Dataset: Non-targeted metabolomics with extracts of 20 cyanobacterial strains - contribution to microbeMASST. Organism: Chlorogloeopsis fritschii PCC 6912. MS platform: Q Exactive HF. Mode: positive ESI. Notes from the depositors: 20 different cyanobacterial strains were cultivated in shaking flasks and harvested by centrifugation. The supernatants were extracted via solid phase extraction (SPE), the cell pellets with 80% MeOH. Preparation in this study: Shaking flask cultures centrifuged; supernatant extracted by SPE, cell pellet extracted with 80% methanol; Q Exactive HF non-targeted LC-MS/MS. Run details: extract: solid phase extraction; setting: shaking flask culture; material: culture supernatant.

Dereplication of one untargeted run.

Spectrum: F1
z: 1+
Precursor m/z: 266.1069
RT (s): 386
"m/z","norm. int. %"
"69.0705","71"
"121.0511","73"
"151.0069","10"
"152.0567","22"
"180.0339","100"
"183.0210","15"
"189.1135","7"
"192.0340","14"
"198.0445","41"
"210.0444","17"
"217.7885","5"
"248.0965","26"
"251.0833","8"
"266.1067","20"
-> C11H16N5OS+; most likely C11H15N5OS as [M+H]+. No structure assigned. Class: Imidazopyrimidines. Estimated probability 0.94.
Peaks: 69.0705 C5H9+ (loss of C6H7N5OS) | 121.0511 C5H5N4+ (loss of C6H11NOS) | 151.0069 C5H3N4S+ (loss of C6H13NO) | 152.0567 C5H6N5O+ (loss of C6H10S) | 180.0339 C6H6N5S+ (loss of C5H10O) | 183.0210 C5H5N5OS+• | 189.1135 C10H13N4+ (loss of CH3NOS) | 192.0340 C7H6N5S+ (loss of C4H10O) | 198.0445 C6H8N5OS+ (loss of C5H8) | 210.0444 C7H8N5OS+ (loss of C4H8) | 248.0965 C11H14N5S+ (loss of H2O) | 266.1067 C11H16N5OS+ (precursor)
Structure candidates for C11H15N5OS [M+H]+, most likely first: CC(C)=CCNc1nc(S(C)=O)nc2nc[nH]c12 (in silico) (0.21) | other (0.79)

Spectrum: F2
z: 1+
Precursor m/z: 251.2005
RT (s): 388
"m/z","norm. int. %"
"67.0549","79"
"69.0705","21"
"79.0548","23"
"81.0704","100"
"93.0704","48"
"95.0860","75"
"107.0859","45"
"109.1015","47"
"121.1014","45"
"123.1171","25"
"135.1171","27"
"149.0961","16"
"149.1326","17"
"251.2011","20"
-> The ion is C16H27O2+. Class: Fatty Acyls. Estimated probability 1.00.
Peaks: 67.0549 C5H7+ (loss of C11H20O2) | 69.0705 C5H9+ (loss of C11H18O2) | 79.0548 C6H7+ (loss of C10H20O2) | 81.0704 C6H9+ (loss of C10H18O2) | 93.0704 C7H9+ (loss of C9H18O2) | 95.0860 C7H11+ (loss of C9H16O2) | 107.0859 C8H11+ (loss of C8H16O2) | 109.1015 C8H13+ (loss of C8H14O2) | 121.1014 C9H13+ (loss of C7H14O2) | 123.1171 C9H15+ (loss of C7H12O2) | 135.1171 C10H15+ (loss of C6H12O2) | 149.0961 C10H13O+ (loss of C6H14O) | 149.1326 C11H17+ (loss of C5H10O2) | 251.2011 C16H27O2+ (precursor)

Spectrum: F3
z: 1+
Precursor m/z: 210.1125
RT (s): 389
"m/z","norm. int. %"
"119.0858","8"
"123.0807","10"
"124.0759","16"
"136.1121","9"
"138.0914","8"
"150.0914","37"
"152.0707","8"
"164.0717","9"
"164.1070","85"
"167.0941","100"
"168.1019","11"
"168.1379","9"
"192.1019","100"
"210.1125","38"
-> C11H16NO3+; most likely C11H15NO3 as [M+H]+. No structure assigned. Estimated probability 0.91.
Peaks: 119.0858 C9H11+ (loss of C2H5NO3) | 123.0807 C8H11O+ (loss of C3H5NO2) | 124.0759 C7H10NO+ (loss of C4H6O2) | 136.1121 C9H14N+ (loss of C2H2O3) | 138.0914 C8H12NO+ (loss of C3H4O2) | 150.0914 C9H12NO+ (loss of C2H4O2) | 152.0707 C8H10NO2+ (loss of C3H6O) | 164.0717 C9H10NO2+ (loss of C2H6O) | 164.1070 C10H14NO+ (loss of CH2O2) | 167.0941 C9H13NO2+• | 168.1019 C9H14NO2+ (loss of C2H2O) | 192.1019 C11H14NO2+ (loss of H2O) | 210.1125 C11H16NO3+ (precursor)

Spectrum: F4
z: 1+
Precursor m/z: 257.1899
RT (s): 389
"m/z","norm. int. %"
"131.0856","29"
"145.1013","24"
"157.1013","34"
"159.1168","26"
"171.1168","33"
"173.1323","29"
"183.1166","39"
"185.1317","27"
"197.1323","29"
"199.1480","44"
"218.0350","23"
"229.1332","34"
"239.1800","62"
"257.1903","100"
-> The ion is C18H25O+. Estimated probability 1.00.
Peaks: 131.0856 C10H11+ (loss of C8H14O) | 145.1013 C11H13+ (loss of C7H12O) | 157.1013 C12H13+ (loss of C6H12O) | 159.1168 C12H15+ (loss of C6H10O) | 171.1168 C13H15+ (loss of C5H10O) | 173.1323 C13H17+ (loss of C5H8O) | 183.1166 C14H15+ (loss of C4H10O) | 197.1323 C15H17+ (loss of C3H8O) | 199.1480 C15H19+ (loss of C3H6O) | 239.1800 C18H23+ (loss of H2O) | 257.1903 C18H25O+ (precursor)

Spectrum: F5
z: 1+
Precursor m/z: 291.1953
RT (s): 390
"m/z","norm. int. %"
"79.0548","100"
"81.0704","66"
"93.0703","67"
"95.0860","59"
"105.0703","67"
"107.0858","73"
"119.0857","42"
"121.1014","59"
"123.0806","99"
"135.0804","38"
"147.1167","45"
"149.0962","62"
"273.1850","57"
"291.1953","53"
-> Level 3: related to FA 18:4;O, with -H2 (-2.0157 Da). So [M+H]+ of C18H26O3. Reads as two fewer hydrogens (one more ring or double bond). Treat the relationship as a lead only.
Peaks: 79.0548 C6H7+ | 81.0704 C6H9+ | 93.0703 C7H9+ (loss of C11H18O3) | 95.0860 C7H11+ (loss of C11H16O3) | 105.0703 C8H9+ (loss of C10H18O3) | 107.0858 C8H11+ (loss of C10H16O3) | 119.0857 C9H11+ (loss of C9H16O3) | 121.1014 C9H13+ (loss of C9H14O3) | 123.0806 C8H11O+ (loss of C10H16O2) | 135.0804 C9H11O+ (loss of C9H16O2) | 147.1167 C11H15+ (loss of C7H12O3) | 149.0962 C10H13O+ (loss of C8H14O2) | 273.1850 C18H25O2+ (loss of H2O) | 291.1953 C18H27O3+ (precursor)

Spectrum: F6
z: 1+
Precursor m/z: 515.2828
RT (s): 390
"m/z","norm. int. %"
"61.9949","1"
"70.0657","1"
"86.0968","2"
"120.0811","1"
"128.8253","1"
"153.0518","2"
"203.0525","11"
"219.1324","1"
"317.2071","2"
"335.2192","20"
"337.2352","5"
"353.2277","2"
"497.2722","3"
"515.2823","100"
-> C24H44NaO10+; most likely C24H44O10 as [M+Na]+. No structure assigned. Estimated probability 0.93.
Peaks: 153.0518 C6H10NaO3+ | 203.0525 C6H12NaO6+ | 335.2192 C18H32NaO4+ (loss of C6H12O6) | 337.2352 C18H34NaO4+ (loss of C6H10O6) | 497.2722 C24H42NaO9+ (loss of H2O) | 515.2823 C24H44NaO10+ (precursor)

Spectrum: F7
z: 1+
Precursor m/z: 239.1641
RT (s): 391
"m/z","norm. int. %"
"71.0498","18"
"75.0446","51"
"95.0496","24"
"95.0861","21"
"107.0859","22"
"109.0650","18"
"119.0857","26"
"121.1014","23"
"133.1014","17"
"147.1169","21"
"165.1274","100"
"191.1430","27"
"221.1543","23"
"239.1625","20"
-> The ion is C14H23O3+. Estimated probability 0.99.
Peaks: 71.0498 C4H7O+ (loss of C10H16O2) | 75.0446 C3H7O2+ (loss of C11H16O) | 95.0496 C6H7O+ (loss of C8H16O2) | 95.0861 C7H11+ (loss of C7H12O3) | 107.0859 C8H11+ (loss of C6H12O3) | 109.0650 C7H9O+ (loss of C7H14O2) | 119.0857 C9H11+ (loss of C5H12O3) | 121.1014 C9H13+ (loss of C5H10O3) | 133.1014 C10H13+ (loss of C4H10O3) | 147.1169 C11H15+ (loss of C3H8O3) | 165.1274 C11H17O+ (loss of C3H6O2) | 191.1430 C13H19O+ (loss of CH4O2) | 221.1543 C14H21O2+ (loss of H2O) | 239.1625 C14H23O3+ (precursor)

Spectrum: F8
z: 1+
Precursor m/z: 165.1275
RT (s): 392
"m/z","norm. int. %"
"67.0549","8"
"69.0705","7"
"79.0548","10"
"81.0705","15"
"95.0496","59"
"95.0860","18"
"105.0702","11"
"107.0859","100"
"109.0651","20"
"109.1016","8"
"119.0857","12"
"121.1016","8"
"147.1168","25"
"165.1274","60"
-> The ion is C11H17O+. Estimated probability 1.00. Co-elutes with F7, which gives this ion as a fragment: possibly formed in the source.
Peaks: 67.0549 C5H7+ (loss of C6H10O) | 69.0705 C5H9+ (loss of C6H8O) | 79.0548 C6H7+ (loss of C5H10O) | 81.0705 C6H9+ (loss of C5H8O) | 95.0496 C6H7O+ (loss of C5H10) | 95.0860 C7H11+ (loss of C4H6O) | 105.0702 C8H9+ (loss of C3H8O) | 107.0859 C8H11+ (loss of C3H6O) | 109.0651 C7H9O+ (loss of C4H8) | 109.1016 C8H13+ (loss of C3H4O) | 119.0857 C9H11+ (loss of C2H6O) | 121.1016 C9H13+ (loss of C2H4O) | 147.1168 C11H15+ (loss of H2O) | 165.1274 C11H17O+ (precursor)

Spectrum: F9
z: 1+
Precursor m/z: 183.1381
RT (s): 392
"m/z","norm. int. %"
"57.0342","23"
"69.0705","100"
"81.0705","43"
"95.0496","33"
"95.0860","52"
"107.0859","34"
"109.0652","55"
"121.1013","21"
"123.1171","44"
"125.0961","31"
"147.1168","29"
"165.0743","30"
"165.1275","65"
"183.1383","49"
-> The ion is C11H19O2+. This ion alone may not settle the call. Estimated probability 0.98.
Peaks: 57.0342 C3H5O+ (loss of C8H14O) | 69.0705 C5H9+ (loss of C6H10O2) | 81.0705 C6H9+ (loss of C5H10O2) | 95.0496 C6H7O+ (loss of C5H12O) | 95.0860 C7H11+ (loss of C4H8O2) | 107.0859 C8H11+ (loss of C3H8O2) | 109.0652 C7H9O+ (loss of C4H10O) | 121.1013 C9H13+ (loss of C2H6O2) | 123.1171 C9H15+ (loss of C2H4O2) | 125.0961 C8H13O+ (loss of C3H6O) | 147.1168 C11H15+ (loss of 2 H2O) | 165.1275 C11H17O+ (loss of H2O) | 183.1383 C11H19O2+ (precursor)

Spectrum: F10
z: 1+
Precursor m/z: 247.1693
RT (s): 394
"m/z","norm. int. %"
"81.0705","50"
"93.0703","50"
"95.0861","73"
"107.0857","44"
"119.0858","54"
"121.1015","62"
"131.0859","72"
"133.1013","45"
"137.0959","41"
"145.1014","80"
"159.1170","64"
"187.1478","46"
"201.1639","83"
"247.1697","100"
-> The ion is C16H23O2+. Estimated probability 1.00.
Peaks: 81.0705 C6H9+ (loss of C10H14O2) | 93.0703 C7H9+ (loss of C9H14O2) | 95.0861 C7H11+ (loss of C9H12O2) | 107.0857 C8H11+ (loss of C8H12O2) | 119.0858 C9H11+ (loss of C7H12O2) | 121.1015 C9H13+ (loss of C7H10O2) | 131.0859 C10H11+ (loss of C6H12O2) | 133.1013 C10H13+ (loss of C6H10O2) | 137.0959 C9H13O+ (loss of C7H10O) | 145.1014 C11H13+ (loss of C5H10O2) | 159.1170 C12H15+ (loss of C4H8O2) | 187.1478 C14H19+ (loss of C2H4O2) | 201.1639 C15H21+ (loss of CH2O2) | 247.1697 C16H23O2+ (precursor)

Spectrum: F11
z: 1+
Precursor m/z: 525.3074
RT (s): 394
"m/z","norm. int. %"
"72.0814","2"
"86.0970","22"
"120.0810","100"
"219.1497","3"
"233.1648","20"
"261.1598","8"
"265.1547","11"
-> The ion is C29H41N4O5+. Estimated probability 1.00.
Peaks: 86.0970 C5H12N+ | 120.0810 C8H10N+ | 233.1648 C14H21N2O+ | 261.1598 C15H21N2O2+ | 265.1547 C14H21N2O3+

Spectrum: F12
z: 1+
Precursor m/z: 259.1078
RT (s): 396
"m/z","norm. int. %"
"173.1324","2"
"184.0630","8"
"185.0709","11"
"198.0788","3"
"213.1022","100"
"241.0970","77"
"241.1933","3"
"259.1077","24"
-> C14H15N2O3+; most likely C14H14N2O3 as [M+H]+. No structure assigned. Estimated probability 0.97.
Peaks: 185.0709 C11H9N2O+ (loss of C3H6O2) | 213.1022 C13H13N2O+ (loss of CH2O2) | 241.0970 C14H13N2O2+ (loss of H2O) | 259.1077 C14H15N2O3+ (precursor)
